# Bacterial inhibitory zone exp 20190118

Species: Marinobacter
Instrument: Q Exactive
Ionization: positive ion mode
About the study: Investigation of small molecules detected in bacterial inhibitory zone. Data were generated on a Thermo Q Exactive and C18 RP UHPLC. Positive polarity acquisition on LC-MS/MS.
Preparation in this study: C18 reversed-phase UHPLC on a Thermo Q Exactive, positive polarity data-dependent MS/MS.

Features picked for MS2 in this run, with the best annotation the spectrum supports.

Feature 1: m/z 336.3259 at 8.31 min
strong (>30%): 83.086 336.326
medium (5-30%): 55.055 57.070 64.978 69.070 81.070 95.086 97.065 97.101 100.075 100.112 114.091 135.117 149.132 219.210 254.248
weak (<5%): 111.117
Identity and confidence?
Likely formula C22H41NO ([M+H]+, ion C22H42NO+).
Annotated peaks: 55.055: C4H7+ | 57.070: C4H9+ | 69.070: C5H9+ | 81.070: C6H9+ | 83.086: C6H11+ | 95.086: C7H11+ | 97.065: C6H9O+ | 97.101: C7H13+ | 100.075: C5H10NO+ | 100.112: C6H14N+ | 111.117: C8H15+ | 114.091: C6H12NO+ | 135.117: C10H15+ | 149.132: C11H17+ | 219.210: C16H27+ | 254.248: C16H32NO+ (C6H10 lost) | 336.326: C22H42NO+ (precursor)

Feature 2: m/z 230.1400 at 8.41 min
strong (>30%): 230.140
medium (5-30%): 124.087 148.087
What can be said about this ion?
The ion is C12H16N5+.
Annotated peaks: 124.087: C6H10N3+ | 148.087: C8H10N3+ (C4H6N2 lost) | 230.140: C12H16N5+ (precursor)

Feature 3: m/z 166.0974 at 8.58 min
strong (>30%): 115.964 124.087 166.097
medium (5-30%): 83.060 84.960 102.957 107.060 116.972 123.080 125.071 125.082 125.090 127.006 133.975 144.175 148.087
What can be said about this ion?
Likely formula C8H11N3O ([M+H]+, ion C8H12N3O+).
Annotated peaks: 83.060: C4H7N2+ (C4H5NO lost) | 107.060: C6H7N2+ (C2H5NO lost) | 124.087: C6H10N3+ (C2H2O lost) | 125.071: C6H9N2O+ (C2H3N lost) | 148.087: C8H10N3+ (H2O lost) | 166.097: C8H12N3O+ (precursor)

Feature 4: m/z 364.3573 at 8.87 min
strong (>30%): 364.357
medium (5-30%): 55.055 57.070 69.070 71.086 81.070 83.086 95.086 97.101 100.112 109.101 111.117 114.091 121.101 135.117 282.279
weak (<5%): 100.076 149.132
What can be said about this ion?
Likely formula C24H45NO ([M+H]+, ion C24H46NO+).
Annotated peaks: 55.055: C4H7+ | 57.070: C4H9+ | 69.070: C5H9+ | 71.086: C5H11+ | 81.070: C6H9+ | 83.086: C6H11+ | 95.086: C7H11+ | 97.101: C7H13+ | 100.076: C5H10NO+ | 100.112: C6H14N+ | 109.101: C8H13+ | 111.117: C8H15+ | 114.091: C6H12NO+ | 121.101: C9H13+ | 135.117: C10H15+ | 149.132: C11H17+ | 282.279: C18H36NO+ (C6H10 lost) | 364.357: C24H46NO+ (precursor)

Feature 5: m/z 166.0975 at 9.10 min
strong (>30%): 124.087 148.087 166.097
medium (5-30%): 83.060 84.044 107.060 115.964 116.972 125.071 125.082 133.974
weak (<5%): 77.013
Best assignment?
Likely formula C8H11N3O ([M+H]+, ion C8H12N3O+).
Annotated peaks: 83.060: C4H7N2+ (C4H5NO lost) | 84.044: C4H6NO+ (C4H6N2 lost) | 107.060: C6H7N2+ (C2H5NO lost) | 124.087: C6H10N3+ (C2H2O lost) | 125.071: C6H9N2O+ (C2H3N lost) | 148.087: C8H10N3+ (H2O lost) | 166.097: C8H12N3O+ (precursor)

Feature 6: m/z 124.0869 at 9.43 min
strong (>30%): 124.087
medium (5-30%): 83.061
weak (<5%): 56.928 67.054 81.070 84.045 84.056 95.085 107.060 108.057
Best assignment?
The ion is C6H10N3+. Likely class: Diazines.
Annotated peaks: 67.054: C5H7+ (CH3N3 lost) | 83.061: C4H7N2+ (C2H3N lost) | 84.056: C3H6N3+ (C3H4 lost) | 107.060: C6H7N2+ (NH3 lost) | 124.087: C6H10N3+ (precursor)

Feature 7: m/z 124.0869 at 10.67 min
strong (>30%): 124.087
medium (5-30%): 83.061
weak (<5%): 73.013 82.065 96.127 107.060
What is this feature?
The ion is C6H10N3+.
Annotated peaks: 82.065: C5H8N+ (CH2N2 lost) | 83.061: C4H7N2+ (C2H3N lost) | 107.060: C6H7N2+ (NH3 lost) | 124.087: C6H10N3+ (precursor)

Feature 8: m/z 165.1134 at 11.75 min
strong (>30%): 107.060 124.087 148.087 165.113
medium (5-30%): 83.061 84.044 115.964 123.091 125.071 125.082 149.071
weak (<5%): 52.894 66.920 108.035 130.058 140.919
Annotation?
The ion is C8H13N4+.
Annotated peaks: 83.061: C4H7N2+ (C4H6N2 lost) | 107.060: C6H7N2+ (C2H6N2 lost) | 123.091: C7H11N2+ (CH2N2 lost) | 124.087: C6H10N3+ (C2H3N lost) | 125.082: C5H9N4+ (C3H4 lost) | 148.087: C8H10N3+ (NH3 lost) | 165.113: C8H13N4+ (precursor)

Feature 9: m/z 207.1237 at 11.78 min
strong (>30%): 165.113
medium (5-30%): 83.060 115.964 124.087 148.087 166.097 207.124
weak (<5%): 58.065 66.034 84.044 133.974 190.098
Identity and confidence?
The ion is C10H15N4O+.
Annotated peaks: 83.060: C4H7N2+ | 84.044: C4H6NO+ | 124.087: C6H10N3+ (C4H5NO lost) | 148.087: C8H10N3+ (C2H5NO lost) | 165.113: C8H13N4+ (C2H2O lost) | 166.097: C8H12N3O+ (C2H3N lost) | 207.124: C10H15N4O+ (precursor)
